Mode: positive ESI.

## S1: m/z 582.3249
215.140; 100 = C10H19N2O3+ | 129.099; 49 | 582.322; 33 = C26H44N7O8+ (precursor) | 240.128; 18 = C6H18N5O5+ | 465.244; 17 | 351.169; 13 = C16H23N4O5+ | 343.233; 10 | 368.191; 7 | 216.148; 7 = C13H18N3+ | 352.163; 7 = C15H22N5O5+ | 466.245; 5 | 212.100; 5 | 130.111; 4 | 226.152; 4 | 254.150; 4 | 223.079; 3 | 167.078; 3 | 483.261; 3 | 333.165; 3 | 369.201; 3 | 565.294; 3 | 241.090; 3
What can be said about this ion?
Likely formula C26H43N7O8 ([M+H]+, ion C26H44N7O8+). Class: Polypeptides. Confidence 0.92. RT 1.9 min.
Possible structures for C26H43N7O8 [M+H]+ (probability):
  CC(C)C(NC(=O)C1CCCN1C(=O)C(CCCCN)NC(=O)C(CCC(N)=O)NC(=O)C1CCC(=O)N1)C(=O)O (in silico) (0.17)
  not listed (0.83)

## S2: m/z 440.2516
212.103; 100 = C9H14N3O3+ | 327.169; 38 | 211.144; 29 = C11H19N2O2+ | 167.082; 27 = C8H11N2O2+ | 230.111; 27 | 196.062; 22 | 229.158; 21 = C16H21O+ | 213.098; 20 = C8H13N4O3+ | 183.151; 15 | 184.114; 15 = C13H14N+ | 310.142; 13 | 227.114; 12 = C9H15N4O3+ | 195.075; 9 | 325.193; 8 | 326.205; 7 | 308.164; 7 | 240.146; 7 | 264.127; 6 | 197.060; 5 = C13H9O2+ | 301.107; 5 | 86.093; 5 | 309.156; 5
Best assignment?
Likely formula C20H33N5O6 ([M+H]+, ion C20H34N5O6+). Confidence 0.94. RT 2.1 min.
Possible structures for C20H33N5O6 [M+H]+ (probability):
  CC(C)CC(N)C(=O)N1CCCC1C(=O)NC(CC(N)=O)C(=O)N1CCCC1C(=O)O (in silico) (0.06)
  CCC(C)C(N)C(=O)N1CCCC1C(=O)NC(CC(N)=O)C(=O)N1CCCC1C(=O)O (in silico) (0.04)
  not listed (0.90)

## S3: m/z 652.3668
314.171; 100 | 217.119; 37 | 322.182; 30 | 339.205; 22 | 181.100; 17 = C14H13+ | 315.173; 17 | 209.099; 15 | 208.108; 13 = C10H14N3O2+ | 276.168; 13 | 634.360; 10 = C30H48N7O8+ loss of H2O | 635.349; 8 | 340.201; 8 | 321.191; 8 | 427.253; 7 | 180.105; 6 | 229.153; 6 = C11H21N2O3+ | 323.182; 6 | 198.125; 6 = C9H16N3O2+ | 436.252; 5 | 207.098; 5 | 419.222; 5 | 211.146; 5
Best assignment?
Likely formula C30H49N7O9 ([M+H]+, ion C30H50N7O9+). Class: Polypeptides. Confidence 0.96. RT 2.2 min.
Possible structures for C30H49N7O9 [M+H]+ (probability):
  CC(C)CC(NC(=O)C1CCCN1C(=O)C(N)CCC(N)=O)C(=O)N1CCCC1C(=O)N1CCCC1C(=O)NC(C(=O)O)C(C)O (in silico) (0.08)
  CCC(C)C(NC(=O)C1CCCN1C(=O)C(N)CCC(N)=O)C(=O)N1CCCC1C(=O)N1CCCC1C(=O)NC(C(=O)O)C(C)O (in silico) (0.04)
  not listed (0.88)

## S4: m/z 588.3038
344.180; 100 | 227.105; 43 | 217.132; 31 | 229.125; 28 = C15H17O2+ | 345.181; 23 | 199.108; 20 = C9H15N2O3+ | 491.250; 11 = C24H35N4O7+ loss of C5H7NO | 245.127; 10 = C14H17N2O2+ | 228.107; 9 | 183.137; 7 = C11H19O2+ | 200.109; 7 | 326.174; 7 | 247.133; 7 = C15H19O3+ | 261.134; 7 | 155.078; 6 | 223.171; 5 = C14H23O2+ | 314.074; 5 | 326.657; 5 | 459.212; 5 = C24H31N2O7+ | 481.229; 5 | 190.138; 4 | 70.065; 4 = C4H8N+
What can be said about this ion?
Likely formula C29H41N5O8 ([M+H]+, ion C29H42N5O8+). Class: Polypeptides. Confidence 0.95. RT 2.7 min.
Possible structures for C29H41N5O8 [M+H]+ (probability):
  CC(C)C(NC(=O)C(CCC(=O)O)NC(=O)C1CCCN1C(=O)C(Cc1ccccc1)NC(=O)C1CCCN1)C(=O)O (in silico) (0.18)
  CC(C)C(NC(=O)C(CCC(=O)O)NC(=O)C1CCCN1C(=O)C1CCCN1C(=O)C(N)Cc1ccccc1)C(=O)O (in silico) (0.03)
  not listed (0.79)

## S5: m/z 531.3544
153.129; 100 = C10H17O+ | 171.140; 46 = C10H19O2+ | 179.140; 31 | 161.133; 30 = C12H17+ | 181.162; 27 | 163.148; 20 = C12H19+ | 135.119; 19 | 199.178; 19 | 155.143; 18 = C10H19O+ | 107.085; 14 = C8H11+ | 95.086; 14 = C7H11+ | 242.155; 13 | 137.141; 13 | 180.156; 13 | 109.103; 12 = C8H13+ | 197.153; 11 = C12H21O2+ | 83.083; 11 | 93.068; 10 = C7H9+ | 105.066; 9 | 154.127; 9 | 111.113; 8 | 140.094; 8
Best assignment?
The ion is C28H51O9+. Class: Fatty Acyls. Confidence 0.91. RT 5.6 min.
Possible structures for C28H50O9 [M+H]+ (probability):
  CCCCC=CCCCC(CC(=O)OC(CCCCCCC)CC(=O)O)OC1OC(C)C(O)C(O)C1O (0.31)
  CCCCCCC=CCC(CC(=O)OC(CCCCCCC)CC(=O)O)OC1OC(C)C(O)C(O)C1O (0.30)
  not listed (0.39)

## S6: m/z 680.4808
495.267; 100 = C30H40O4P+ | 607.393; 82 = C38H56O4P+ loss of C4H11N | 551.328; 76 = C34H48O4P+ | 439.210; 53 | 383.133; 39 | 496.261; 36 = C29H39NO4P+ | 663.458; 24 = C42H64O4P+ loss of NH3 | 608.389; 20 = C37H55NO4P+ loss of C5H12 | 552.325; 19 = C33H47NO4P+ | 327.085; 11 | 497.258; 9 | 440.197; 9 = C25H31NO4P+ | 553.314; 9 | 664.470; 9 | 297.293; 8 | 665.469; 8 | 634.678; 8 | 678.412; 8 | 609.396; 7 | 165.168; 7 | 323.245; 6 | 363.176; 6 = C27H23O+
Best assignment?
The ion is C42H67NO4P+. Class: Organic phosphoric acids and derivatives. Confidence 0.94. RT 7.3 min.

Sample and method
Species: Pseudomonas aeruginosa
Mass spectrometer: microTOF LC
Strain: PA14
Genotype: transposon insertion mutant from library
Extract: ethyl acetate/methanol
Project: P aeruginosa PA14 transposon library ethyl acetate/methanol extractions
Tags: proteomics
Accession: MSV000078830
